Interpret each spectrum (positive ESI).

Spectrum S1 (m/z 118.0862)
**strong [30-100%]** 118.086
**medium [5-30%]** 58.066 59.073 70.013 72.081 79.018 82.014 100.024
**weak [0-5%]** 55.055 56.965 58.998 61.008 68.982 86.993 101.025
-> Composition C5H12NO2+; not identified further. Likely class: Carboxylic acids and derivatives. May be an in-source fragment. Confidence 1.00. Observed at 0.3 min.
Peaks:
55.055 C4H7+ loss of CH5NO2
58.066 C3H8N+ loss of C2H4O2
72.081 C4H10N+ loss of CH2O2
118.086 precursor

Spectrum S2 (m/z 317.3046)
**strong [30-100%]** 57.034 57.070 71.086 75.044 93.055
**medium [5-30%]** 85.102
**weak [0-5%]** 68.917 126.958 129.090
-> [M+H]+ of C19H40O3. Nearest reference: MG O-16:0; the fit is partial. Observed at 5.6 min.
Peaks:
57.034 C3H5O+
57.070 C4H9+
71.086 C5H11+
75.044 C3H7O2+
85.102 C6H13+
93.055 C3H9O3+

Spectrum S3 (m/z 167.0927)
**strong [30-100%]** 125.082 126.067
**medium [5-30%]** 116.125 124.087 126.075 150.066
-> Composition C7H11N4O+; not identified further. Likely class: Organonitrogen compounds. Confidence 0.98. Observed at 6.7 min.
Peaks:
124.087 C6H10N3+ loss of HNCO
125.082 C5H9N4+ loss of C2H2O
126.067 C5H8N3O+ loss of C2H3N
150.066 C7H8N3O+ loss of NH3

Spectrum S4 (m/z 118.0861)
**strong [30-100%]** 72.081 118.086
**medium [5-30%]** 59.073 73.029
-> Composition C5H12NO2+; not identified further. Likely class: Carboxylic acids and derivatives. Confidence 1.00. Observed at 8.0 min.
Peaks:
72.081 C4H10N+ loss of CH2O2
73.029 C3H5O2+ loss of C2H7N
118.086 precursor

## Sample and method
Source given for the study: environmental samples
MS platform: Q Exactive
Preparation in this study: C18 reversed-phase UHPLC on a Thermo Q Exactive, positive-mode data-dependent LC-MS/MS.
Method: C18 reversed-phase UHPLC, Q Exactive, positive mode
Title: EMP 500 Metabolomics
